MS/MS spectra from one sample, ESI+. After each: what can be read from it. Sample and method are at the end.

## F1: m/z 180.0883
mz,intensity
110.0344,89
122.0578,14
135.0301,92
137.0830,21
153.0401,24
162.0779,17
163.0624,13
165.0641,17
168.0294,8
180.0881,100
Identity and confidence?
C7H10N5O+; most likely C7H9N5O as [M+H]+. No structure assigned. Estimated probability 0.99. Eluted at 48 s.
Annotated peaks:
180.0881 precursor
165.0641 C6H7N5O+•
163.0624 C7H7N4O+ (NH3 lost)
162.0779 C7H8N5+ (H2O lost)
137.0830 C6H9N4+ (HNCO lost)
135.0301 C5H3N4O+ (C2H7N lost)
110.0344 C4H4N3O+ (C3H6N2 lost)
Possible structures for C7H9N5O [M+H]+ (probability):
CN(C)c1nc2nc[nH]c2c(=O)[nH]1 (32%)
not listed (68%)

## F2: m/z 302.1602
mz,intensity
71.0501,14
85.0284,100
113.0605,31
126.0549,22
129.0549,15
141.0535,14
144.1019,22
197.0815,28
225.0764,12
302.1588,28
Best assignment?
Level 3: CAR 7:2;O2 | C14H23NO6 | [M+H]+. Eluted at 49 s.
Annotated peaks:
302.1588 precursor
225.0764 C11H13O5+ (C3H11NO lost)
197.0815 C10H13O4+
144.1019 C7H14NO2+
129.0549 C6H9O3+
126.0549 C6H8NO2+
113.0605 C6H9O2+
85.0284 C4H5O2+
71.0501 C4H7O+

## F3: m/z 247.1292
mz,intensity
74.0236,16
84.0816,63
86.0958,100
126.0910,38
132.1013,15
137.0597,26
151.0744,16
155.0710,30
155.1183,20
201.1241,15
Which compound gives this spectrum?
C10H19N2O5+; most likely C10H18N2O5 as [M+H]+. No structure assigned. Estimated probability 0.99. Eluted at 53 s.
Annotated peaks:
201.1241 C9H17N2O3+ (CH2O2 lost)
155.1183 C8H15N2O+ (C2H4O4 lost)
155.0710 C8H11O3+ (C2H8N2O2 lost)
137.0597 C8H9O2+
132.1013 C6H14NO2+
126.0910 C7H12NO+
86.0958 C5H12N+
84.0816 C5H10N+
74.0236 C2H4NO2+
Possible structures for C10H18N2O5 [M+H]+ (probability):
Asp-Ile, CCC(C)C(NC(=O)C(N)CC(=O)O)C(=O)O (7%)
beta-Aspartylleucine, CC(C)CC(NC(=O)CC(N)C(=O)O)C(=O)O (7%)
beta-Asp-Ile, CCC(C)C(NC(=O)CC(N)C(=O)O)C(=O)O (5%)
not listed (81%)

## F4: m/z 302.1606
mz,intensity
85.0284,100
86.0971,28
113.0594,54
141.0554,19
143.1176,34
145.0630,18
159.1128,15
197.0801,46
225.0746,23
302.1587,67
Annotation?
[M+H]+ of CAR 7:2;O2, C14H23NO6 (rule-based lipid annotation). Only the carbons, unsaturation and extra oxygens of the chain are known. Eluted at 54 s.
Annotated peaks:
302.1587 precursor
141.0554 C7H9O3+
113.0594 C6H9O2+
86.0971 C5H12N+
85.0284 C4H5O2+

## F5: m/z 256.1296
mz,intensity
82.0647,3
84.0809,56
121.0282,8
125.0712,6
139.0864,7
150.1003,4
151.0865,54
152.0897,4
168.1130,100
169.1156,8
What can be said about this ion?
C11H18N3O4+; most likely C11H17N3O4 as [M+H]+. No structure assigned. Estimated probability 0.96. Eluted at 59 s.
Annotated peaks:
168.1130 C8H14N3O+ (C3H4O3 lost)
151.0865 C8H11N2O+
139.0864 C7H11N2O+
125.0712 C6H9N2O+
121.0282 C7H5O2+
84.0809 C5H10N+
Possible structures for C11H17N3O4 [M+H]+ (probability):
CC(=O)NC(CCCCNC(=O)CC#N)C(=O)O (in silico) (20%)
[C-]#[N+]CC(=O)NCCCCC(NC(C)=O)C(=O)O (in silico) (3%)
not listed (77%)

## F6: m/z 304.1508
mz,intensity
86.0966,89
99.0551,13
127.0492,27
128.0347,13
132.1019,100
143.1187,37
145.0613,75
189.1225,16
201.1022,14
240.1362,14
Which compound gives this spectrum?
C12H22N3O6+; most likely C12H21N3O6 as [M+H]+. No structure assigned. Likely class: Polypeptides. Estimated probability 0.96. Eluted at 61 s.
Annotated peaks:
145.0613 C5H9N2O3+
143.1187 C7H15N2O+
132.1019 C6H14NO2+
128.0347 C5H6NO3+
99.0551 C4H7N2O+
86.0966 C5H12N+
Possible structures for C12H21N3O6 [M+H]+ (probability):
Asp-Gly-Leu, CC(C)CC(NC(=O)CNC(=O)C(N)CC(=O)O)C(=O)O (16%)
Asp-Gly-Ile, CCC(C)C(NC(=O)CNC(=O)C(N)CC(=O)O)C(=O)O (9%)
not listed (75%)

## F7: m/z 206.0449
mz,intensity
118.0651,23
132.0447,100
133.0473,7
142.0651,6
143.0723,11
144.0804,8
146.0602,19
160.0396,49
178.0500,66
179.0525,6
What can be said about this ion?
Level 3: C10H7NO4 | [M+H]+ | xanthurenic acid or isomer | O=C(O)c1cc(O)c2cccc(O)c2n1. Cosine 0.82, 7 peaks. Eluted at 64 s.
Annotated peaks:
178.0500 C9H8NO3+ (CO lost)
160.0396 C9H6NO2+ (CH2O2 lost)
132.0447 C8H6NO+ (C2H2O3 lost)

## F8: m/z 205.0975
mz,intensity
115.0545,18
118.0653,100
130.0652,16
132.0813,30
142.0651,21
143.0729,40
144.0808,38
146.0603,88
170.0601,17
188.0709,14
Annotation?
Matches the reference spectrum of Tryptophan. Formula C11H12N2O2, ion [M+H]+, structure OC(=O)C(N)Cc1c[nH]c2ccccc12. Eluted at 69 s.
Annotated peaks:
188.0709 C11H10NO2+ (NH3 lost)
170.0601 C11H8NO+ (H2O + NH3 lost)
146.0603 C9H8NO+ (C2H5NO lost)
144.0808 C10H10N+ (CH3NO2 lost)
143.0729 C10H9N+•
142.0651 C10H8N+ (CH5NO2 lost)
132.0813 C9H10N+ (*Cc1c[nH]c2ccccc12)
130.0652 C9H8N+ indolylmethyl (quinolinium)
118.0653 C8H8N+ (*c1c[nH]c2ccccc12)
115.0545 C9H7+ (C2H6N2O2 lost)

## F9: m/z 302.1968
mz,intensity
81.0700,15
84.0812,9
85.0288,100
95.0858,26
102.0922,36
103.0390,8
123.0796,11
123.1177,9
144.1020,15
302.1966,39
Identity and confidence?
Lipid: CAR 8:1;O (C15H27NO5, [M+H]+). Eluted at 75 s.
Annotated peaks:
302.1966 precursor
144.1020 C7H14NO2+
123.1177 C9H15+
103.0390 C4H7O3+
102.0922 C5H12NO+
95.0858 C7H11+
85.0288 C4H5O2+
84.0812 C5H10N+
81.0700 C6H9+

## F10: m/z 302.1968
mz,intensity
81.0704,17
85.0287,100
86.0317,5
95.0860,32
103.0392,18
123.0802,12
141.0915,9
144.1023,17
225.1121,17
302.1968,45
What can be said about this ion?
acylcarnitine; CAR 8:1;O; C15H27NO5; [M+H]+. Eluted at 80 s.
Annotated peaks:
302.1968 precursor
225.1121 C12H17O4+ (C3H11NO lost)
144.1023 C7H14NO2+
141.0915 C8H13O2+
123.0802 C8H11O+
103.0392 C4H7O3+
95.0860 C7H11+
85.0287 C4H5O2+
81.0704 C6H9+

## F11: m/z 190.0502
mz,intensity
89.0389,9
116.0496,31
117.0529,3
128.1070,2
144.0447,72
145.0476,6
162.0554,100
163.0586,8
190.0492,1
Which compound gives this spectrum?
[M+H]+, C10H7NO3, O=C(O)c1cc(O)c2ccccc2n1, Kynurenic acid [level 2] Ambiguous: 1-oxo-1,2-dihydroisoquinoline-3-carboxylic acid (O=C(O)c1cc2ccccc2c(=O)[nH]1) fits too. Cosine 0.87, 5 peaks. Eluted at 80 s.
Annotated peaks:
190.0492 precursor
162.0554 C9H8NO2+ (CO lost)
144.0447 C9H6NO+ (CH2O2 lost)
116.0496 C8H6N+ (C2H2O3 lost)
89.0389 C7H5+

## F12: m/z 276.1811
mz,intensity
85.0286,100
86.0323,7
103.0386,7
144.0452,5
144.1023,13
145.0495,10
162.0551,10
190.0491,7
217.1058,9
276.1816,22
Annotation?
CAR 6:0;O, C13H25NO5, [M+H]+; acylcarnitine by its class-specific fragments. The places of the oxygens and of any double bond are not determined. Eluted at 82 s.
Annotated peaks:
276.1816 precursor
145.0495 C6H9O4+
144.1023 C7H14NO2+
103.0386 C4H7O3+
85.0286 C4H5O2+

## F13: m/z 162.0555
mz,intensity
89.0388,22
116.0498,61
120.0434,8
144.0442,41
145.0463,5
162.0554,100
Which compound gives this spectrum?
Composition C9H8NO2+; not identified further. Possibly formed in the source. Estimated probability 1.00. Eluted at 82 s.
Annotated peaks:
162.0554 precursor
144.0442 C9H6NO+ (H2O lost)
116.0498 C8H6N+ (CH2O2 lost)
89.0388 C7H5+ (C2H3NO2 lost)

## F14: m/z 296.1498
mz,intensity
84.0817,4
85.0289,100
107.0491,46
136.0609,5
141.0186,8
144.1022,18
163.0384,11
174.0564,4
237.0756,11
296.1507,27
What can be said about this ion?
Composition C15H22NO5+; not identified further. Estimated probability 1.00. Eluted at 90 s.
Annotated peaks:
296.1507 precursor
237.0756 C12H13O5+ (C3H9N lost)
163.0384 C9H7O3+
144.1022 C7H14NO2+
141.0186 C6H5O4+
136.0609 C4H10NO4+
107.0491 C7H7O+
85.0289 C4H5O2+
84.0817 C5H10N+
Possible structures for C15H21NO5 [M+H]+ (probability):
4-hydroxyphenylacetoylcarnitine, C[N+](C)(C)CC(CC(=O)[O-])OC(=O)Cc1ccc(O)cc1 (28%)
C[N+](C)(C)CC(CC(=O)[O-])OC(=O)Cc1cccc(O)c1 (in silico) (3%)
not listed (69%)

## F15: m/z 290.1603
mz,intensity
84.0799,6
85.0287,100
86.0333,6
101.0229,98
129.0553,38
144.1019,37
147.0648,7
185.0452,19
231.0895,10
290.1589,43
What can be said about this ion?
Fragments are those of a acylcarnitine. Mass fits CAR 6:1;O2, C13H23NO6, as [M+H]+. Eluted at 93 s.
Annotated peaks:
290.1589 precursor
147.0648 C6H11O4+
144.1019 C7H14NO2+
129.0553 C6H9O3+
101.0229 C4H5O3+
85.0287 C4H5O2+

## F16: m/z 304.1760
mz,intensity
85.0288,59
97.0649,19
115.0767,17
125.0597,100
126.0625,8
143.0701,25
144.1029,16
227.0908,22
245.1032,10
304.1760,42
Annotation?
Level 3: CAR 7:1;O2 | C14H25NO6 | [M+H]+. Eluted at 96 s.
Annotated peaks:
304.1760 precursor
245.1032 C11H17O6+ (C3H9N lost)
227.0908 C11H15O5+ (C3H11NO lost)
144.1029 C7H14NO2+
143.0701 C7H11O3+
125.0597 C7H9O2+
97.0649 C6H9O+
85.0288 C4H5O2+

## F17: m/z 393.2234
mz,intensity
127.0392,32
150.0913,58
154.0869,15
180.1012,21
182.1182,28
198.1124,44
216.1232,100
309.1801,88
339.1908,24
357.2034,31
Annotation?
C17H33N2O8+; most likely C17H32N2O8 as [M+H]+. No structure assigned. Likely class: Carboxylic acids and derivatives. Estimated probability 0.95. Eluted at 108 s.
Annotated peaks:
357.2034 C17H29N2O6+ (2 H2O lost)
216.1232 C10H18NO4+
198.1124 C10H16NO3+
182.1182 C10H16NO2+
154.0869 C8H12NO2+
150.0913 C9H12NO+
127.0392 C6H7O3+

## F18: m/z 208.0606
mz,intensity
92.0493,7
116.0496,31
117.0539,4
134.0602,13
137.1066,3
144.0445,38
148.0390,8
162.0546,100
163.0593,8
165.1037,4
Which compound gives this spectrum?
C10H10NO4+; most likely C10H9NO4 as [M+H]+. No structure assigned. Likely class: Indoles and derivatives. Estimated probability 1.00. Eluted at 111 s.
Annotated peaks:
162.0546 C9H8NO2+ (CH2O2 lost)
148.0390 C8H6NO2+ (C2H4O2 lost)
144.0445 C9H6NO+ (CH2O2 + H2O lost)
134.0602 C8H8NO+ (C2H2O3 lost)
116.0496 C8H6N+ (C2H4O4 lost)
92.0493 C6H6N+
Possible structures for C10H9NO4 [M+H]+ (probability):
2-(7-hydroxy-2-oxo-1,3-dihydroindol-3-yl)acetic acid, O=C(O)CC1C(=O)Nc2c(O)cccc21 (14%)
2-(6-hydroxy-2-oxo-1,3-dihydroindol-3-yl)acetic acid, O=C(O)CC1C(=O)Nc2cc(O)ccc21 (5%)
2-(5-hydroxy-2-oxo-1,3-dihydroindol-3-yl)acetic acid, O=C(O)CC1C(=O)Nc2ccc(O)cc21 (in silico) (3%)
not listed (78%)

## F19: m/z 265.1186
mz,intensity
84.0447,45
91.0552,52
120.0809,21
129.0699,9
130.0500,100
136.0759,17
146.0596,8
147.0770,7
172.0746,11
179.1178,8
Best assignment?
C13H16N2O4, seen as [M+H]+; assigned to Phenylacetylglutamine, NC(=O)CCC(NC(=O)Cc1ccccc1)C(=O)O. Estimated probability 0.90. Eluted at 116 s.
Annotated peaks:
179.1178 C10H15N2O+ (C3H2O3 lost)
147.0770 C5H11N2O3+ (*NC(CCC(N)=O)C(=O)O)
146.0596 C9H8NO+
136.0759 C8H10NO+ (*NC(=O)Cc1ccccc1)
130.0500 C5H8NO3+ (*C(CCC(N)=O)C(=O)O)
129.0699 C10H9+
120.0809 C8H10N+
91.0552 C7H7+ benzyl/tropylium
84.0447 C4H6NO+
Possible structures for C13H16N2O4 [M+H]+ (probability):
Phenylacetylglutamine, NC(=O)CCC(NC(=O)Cc1ccccc1)C(=O)O (90%)
not listed (10%)

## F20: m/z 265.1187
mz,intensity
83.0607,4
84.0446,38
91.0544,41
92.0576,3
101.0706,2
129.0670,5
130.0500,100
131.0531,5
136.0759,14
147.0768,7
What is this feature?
Neutral formula C13H16N2O4 ([M+H]+); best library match Phenylacetylglutamine, SMILES NC(=O)CCC(NC(=O)Cc1ccccc1)C(=O)O. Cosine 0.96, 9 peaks. Eluted at 117 s.
Annotated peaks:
147.0768 C5H11N2O3+ (*NC(CCC(N)=O)C(=O)O)
136.0759 C8H10NO+ (*NC(=O)Cc1ccccc1)
130.0500 C5H8NO3+ (*C(CCC(N)=O)C(=O)O)
129.0670 C5H9N2O2+
101.0706 C4H9N2O+
91.0544 C7H7+ benzyl/tropylium
84.0446 C4H6NO+
83.0607 C4H7N2+

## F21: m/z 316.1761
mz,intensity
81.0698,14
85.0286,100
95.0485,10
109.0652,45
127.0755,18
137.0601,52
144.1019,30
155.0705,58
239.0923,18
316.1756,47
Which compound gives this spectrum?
Level 3: CAR 8:2;O2 | C15H25NO6 | [M+H]+. Eluted at 118 s.
Annotated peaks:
316.1756 precursor
239.0923 C12H15O5+ (C3H11NO lost)
155.0705 C8H11O3+
144.1019 C7H14NO2+
137.0601 C8H9O2+
127.0755 C7H11O2+
109.0652 C7H9O+
95.0485 C6H7O+
85.0286 C4H5O2+
81.0698 C6H9+

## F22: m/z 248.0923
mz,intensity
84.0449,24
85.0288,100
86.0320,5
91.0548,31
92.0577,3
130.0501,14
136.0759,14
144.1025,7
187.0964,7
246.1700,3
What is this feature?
C13H14NO4+; most likely C13H13NO4 as [M+H]+. No structure assigned. Estimated probability 0.74. Eluted at 124 s.
Annotated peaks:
136.0759 C8H10NO+
130.0501 C5H8NO3+
91.0548 C7H7+
85.0288 C4H5O2+
84.0449 C4H6NO+

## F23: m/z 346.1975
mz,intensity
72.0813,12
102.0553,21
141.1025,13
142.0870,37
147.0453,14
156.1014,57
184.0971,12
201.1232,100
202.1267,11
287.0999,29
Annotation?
C15H28N3O6+; most likely C15H27N3O6 as [M+H]+. No structure assigned. Estimated probability 0.96. Eluted at 127 s.
Annotated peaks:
201.1232 C9H17N2O3+
184.0971 C9H14NO3+
156.1014 C8H14NO2+
147.0453 C9H7O2+
142.0870 C7H12NO2+
141.1025 C7H13N2O+
102.0553 C4H8NO2+
72.0813 C4H10N+
Possible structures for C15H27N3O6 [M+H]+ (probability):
COC(=O)CC(N)C(=O)NC(C(=O)NC(C(=O)O)C(C)C)C(C)C (in silico) (7%)
Asp-Leu-Val, CC(C)CC(NC(=O)C(N)CC(=O)O)C(=O)NC(C(=O)O)C(C)C (3%)
not listed (90%)

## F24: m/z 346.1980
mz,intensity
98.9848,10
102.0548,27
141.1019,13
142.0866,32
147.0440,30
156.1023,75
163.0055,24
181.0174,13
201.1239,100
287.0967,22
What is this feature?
C15H28N3O6+; most likely C15H27N3O6 as [M+H]+. No structure assigned. Estimated probability 0.96. Eluted at 129 s.
Annotated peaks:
201.1239 C9H17N2O3+
156.1023 C8H14NO2+
147.0440 C9H7O2+
142.0866 C7H12NO2+
141.1019 C7H13N2O+
102.0548 C4H8NO2+
Possible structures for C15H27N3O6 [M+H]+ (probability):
COC(=O)CC(N)C(=O)NC(C(=O)NC(C(=O)O)C(C)C)C(C)C (in silico) (7%)
Asp-Leu-Val, CC(C)CC(NC(=O)C(N)CC(=O)O)C(=O)NC(C(=O)O)C(C)C (3%)
not listed (90%)

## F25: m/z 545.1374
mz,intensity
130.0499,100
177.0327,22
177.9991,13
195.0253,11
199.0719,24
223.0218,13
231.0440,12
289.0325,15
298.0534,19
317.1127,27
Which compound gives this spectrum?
C21H29N4O9S2+; most likely C21H28N4O9S2 as [M+H]+. No structure assigned. Estimated probability 0.99. Eluted at 134 s.
Annotated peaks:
199.0719 C8H11N2O4+
177.0327 C5H9N2O3S+
130.0499 C5H8NO3+
Possible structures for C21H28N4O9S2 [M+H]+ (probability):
NC(CSSCC(NC(=O)CCC(NC(=O)Cc1ccccc1)C(=O)O)C(=O)NCC(=O)O)C(=O)O (in silico) (20%)
not listed (80%)

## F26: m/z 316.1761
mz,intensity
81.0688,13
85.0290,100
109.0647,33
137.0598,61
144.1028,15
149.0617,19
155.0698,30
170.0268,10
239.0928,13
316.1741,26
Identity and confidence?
Fragments are those of a acylcarnitine. Mass fits CAR 8:2;O2, C15H25NO6, as [M+H]+. Eluted at 136 s.
Annotated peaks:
316.1741 precursor
155.0698 C8H11O3+
144.1028 C7H14NO2+
137.0598 C8H9O2+
109.0647 C7H9O+
85.0290 C4H5O2+

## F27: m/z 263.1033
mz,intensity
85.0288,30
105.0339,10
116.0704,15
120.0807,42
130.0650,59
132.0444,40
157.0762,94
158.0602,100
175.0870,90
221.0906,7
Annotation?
C13H15N2O4+; most likely C13H14N2O4 as [M+H]+. No structure assigned. Estimated probability 0.97. Eluted at 143 s.
Annotated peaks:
175.0870 C10H11N2O+ (C3H4O3 lost)
158.0602 C10H8NO+
157.0762 C10H9N2+
132.0444 C8H6NO+
130.0650 C9H8N+
120.0807 C8H10N+
116.0704 C5H10NO2+
105.0339 C7H5O+
85.0288 C4H5O2+
Possible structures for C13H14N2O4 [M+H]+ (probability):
2-acetamido-3-(2-oxo-1,3-dihydroindol-3-yl)propanoic acid, CC(=O)NC(CC1C(=O)Nc2ccccc21)C(=O)O (30%)
CC(=O)N1C(C(=O)O)CC2(O)c3ccccc3NC12 (15%)
not listed (55%)

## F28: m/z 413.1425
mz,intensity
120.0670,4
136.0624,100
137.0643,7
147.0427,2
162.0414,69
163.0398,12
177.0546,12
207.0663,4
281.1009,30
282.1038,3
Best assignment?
Tentative: N6-Threonylcarbamoyladenosine (C15H20N6O8, [M+H]+), CC(O)C(NC(=O)Nc1ncnc2c1ncn2C1OC(CO)C(O)C1O)C(=O)O, or a close isomer. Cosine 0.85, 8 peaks. Eluted at 144 s.
Annotated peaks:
281.1009 C12H15N3O5+•
163.0398 C9H7O3+
162.0414 C6H4N5O+
136.0624 C5H6N5+

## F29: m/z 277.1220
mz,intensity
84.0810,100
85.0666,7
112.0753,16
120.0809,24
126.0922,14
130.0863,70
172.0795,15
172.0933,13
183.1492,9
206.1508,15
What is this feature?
C11H21N2O4S+; most likely C11H20N2O4S as [M+H]+. No structure assigned. Likely class: Carboxylic acids and derivatives. Estimated probability 0.95. Eluted at 147 s.
Annotated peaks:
183.1492 C10H19N2O+ (CH2O3S lost)
172.0795 C8H14NOS+
130.0863 C6H12NO2+
126.0922 C7H12NO+
120.0809 C8H10N+
112.0753 C6H10NO+
84.0810 C5H10N+
Possible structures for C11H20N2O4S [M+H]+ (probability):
CC(=O)NC(CCCCNC(=O)CCS)C(=O)O (in silico) (14%)
not listed (86%)

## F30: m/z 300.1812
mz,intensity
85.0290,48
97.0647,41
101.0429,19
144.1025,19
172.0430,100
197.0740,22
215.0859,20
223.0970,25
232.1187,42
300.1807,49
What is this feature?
acylcarnitine; CAR 8:2;O; C15H25NO5; [M+H]+. Eluted at 150 s.
Annotated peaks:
300.1807 precursor
232.1187 C10H18NO5+ (C5H8 lost)
223.0970 C12H15O4+ (C3H11NO lost)
144.1025 C7H14NO2+
97.0647 C6H9O+
85.0290 C4H5O2+

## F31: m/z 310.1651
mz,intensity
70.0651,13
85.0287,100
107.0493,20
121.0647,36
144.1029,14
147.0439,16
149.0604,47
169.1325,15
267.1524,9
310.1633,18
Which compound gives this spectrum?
Composition C16H24NO5+; not identified further. Estimated probability 0.94. Eluted at 151 s.
Annotated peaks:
310.1633 precursor
149.0604 C9H9O2+
147.0439 C9H7O2+
144.1029 C7H14NO2+
121.0647 C8H9O+
107.0493 C7H7O+
85.0287 C4H5O2+
70.0651 C4H8N+

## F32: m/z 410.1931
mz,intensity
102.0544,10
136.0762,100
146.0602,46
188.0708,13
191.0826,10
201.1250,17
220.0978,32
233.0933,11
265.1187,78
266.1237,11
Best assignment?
C19H28N3O7+; most likely C19H27N3O7 as [M+H]+. No structure assigned. Estimated probability 0.98. Eluted at 157 s.
Annotated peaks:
265.1187 C13H17N2O4+
233.0933 C12H13N2O3+
220.0978 C12H14NO3+
191.0826 C10H11N2O2+
188.0708 C11H10NO2+
146.0602 C9H8NO+
136.0762 C8H10NO+
102.0544 C4H8NO2+
Possible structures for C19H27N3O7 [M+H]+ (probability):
COC(=O)CC(N)C(=O)NC(Cc1ccc(O)cc1)C(=O)NC(C(=O)O)C(C)C (in silico) (14%)
Tyr-Glu-Val, CC(C)C(NC(=O)C(CCC(=O)O)NC(=O)C(N)Cc1ccc(O)cc1)C(=O)O (4%)
COC(=O)CC(NC(=O)C(N)Cc1ccc(O)cc1)C(=O)NC(C(=O)O)C(C)C (in silico) (4%)
not listed (78%)

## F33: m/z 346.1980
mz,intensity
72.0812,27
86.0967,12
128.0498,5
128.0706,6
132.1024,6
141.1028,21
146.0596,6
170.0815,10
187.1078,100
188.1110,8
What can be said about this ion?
C15H28N3O6+; most likely C15H27N3O6 as [M+H]+. No structure assigned. Estimated probability 0.96. Eluted at 166 s.
Annotated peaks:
187.1078 C8H15N2O3+
170.0815 C8H12NO3+
146.0596 C9H8NO+
141.1028 C7H13N2O+
132.1024 C6H14NO2+
128.0706 C6H10NO2+
128.0498 C9H6N+
86.0967 C5H12N+
72.0812 C4H10N+

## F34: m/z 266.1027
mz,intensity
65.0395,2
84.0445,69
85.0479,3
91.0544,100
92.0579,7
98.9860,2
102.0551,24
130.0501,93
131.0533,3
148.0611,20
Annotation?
N-Phenylacetylglutamic acid, C13H15NO5, [M+H]+, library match (level 2). SMILES O=C(O)CCC(NC(=O)Cc1ccccc1)C(=O)O. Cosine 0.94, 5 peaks. Eluted at 166 s.
Annotated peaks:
148.0611 C5H10NO4+ (*NC(CCC(=O)O)C(=O)O)
130.0501 C5H8NO3+
102.0551 C4H8NO2+
91.0544 C7H7+ benzyl/tropylium
84.0445 C4H6NO+

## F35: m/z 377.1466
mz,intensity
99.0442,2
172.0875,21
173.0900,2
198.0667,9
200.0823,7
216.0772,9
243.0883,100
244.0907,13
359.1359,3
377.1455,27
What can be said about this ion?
Riboflavin, C17H20N4O6, [M+H]+, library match (level 2). SMILES [nH]1c(=O)nc2n(CC(O)C(O)C(O)CO)c3cc(C)c(C)cc3nc-2c1=O. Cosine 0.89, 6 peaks. Eluted at 171 s.
Annotated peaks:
377.1455 precursor
359.1359 C17H19N4O5+ (H2O lost)
243.0883 C12H11N4O2+ (*n1c2nc(=O)[nH]c(=O)c-2nc2cc(C)c(C)cc21)
200.0823 C11H10N3O+
198.0667 C11H8N3O+
172.0875 C10H10N3+
99.0442 C5H7O2+

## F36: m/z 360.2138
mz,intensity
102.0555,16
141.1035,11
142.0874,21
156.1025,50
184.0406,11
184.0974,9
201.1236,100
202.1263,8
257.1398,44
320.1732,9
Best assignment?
C16H30N3O6+; most likely C16H29N3O6 as [M+H]+. No structure assigned. Estimated probability 0.95. Eluted at 174 s.
Annotated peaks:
201.1236 C9H17N2O3+
184.0974 C9H14NO3+
184.0406 C11H6NO2+
156.1025 C8H14NO2+
142.0874 C7H12NO2+
102.0555 C4H8NO2+

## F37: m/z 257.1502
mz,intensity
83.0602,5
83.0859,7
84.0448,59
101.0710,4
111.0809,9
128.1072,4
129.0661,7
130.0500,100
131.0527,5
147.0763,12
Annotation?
C12H21N2O4+; most likely C12H20N2O4 as [M+H]+. No structure assigned. Estimated probability 0.72. Eluted at 183 s.
Annotated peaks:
147.0763 C5H11N2O3+
130.0500 C5H8NO3+
129.0661 C5H9N2O2+
128.1072 C7H14NO+
111.0809 C7H11O+
101.0710 C4H9N2O+
84.0448 C4H6NO+
83.0859 C6H11+
83.0602 C4H7N2+
Possible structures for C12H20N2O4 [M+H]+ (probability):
N(2)-[(2E)-3-methylhex-2-enoyl]-glutamine, CCCC(C)=CC(=O)NC(CCC(N)=O)C(=O)O (17%)
5-amino-2-(hept-2-enoylamino)-5-oxopentanoic acid, CCCCC=CC(=O)NC(CCC(N)=O)C(=O)O (in silico) (6%)
not listed (77%)

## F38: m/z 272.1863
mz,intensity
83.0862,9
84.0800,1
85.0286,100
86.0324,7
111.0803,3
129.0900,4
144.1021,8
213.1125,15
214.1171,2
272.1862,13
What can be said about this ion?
Lipid: CAR 7:1 (C14H25NO4, [M+H]+). The chain is known only by its carbons and double bonds. Eluted at 185 s.
Annotated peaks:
272.1862 precursor
213.1125 C11H17O4+ (C3H9N lost)
144.1021 C7H14NO2+
85.0286 C4H5O2+
83.0862 C6H11+

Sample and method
Organism: Homo sapiens
Mass spectrometer: maXis
Clinical group: pregnant
Method: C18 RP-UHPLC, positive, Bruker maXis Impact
Material: urine
Treatment: before probiotic supplement
Data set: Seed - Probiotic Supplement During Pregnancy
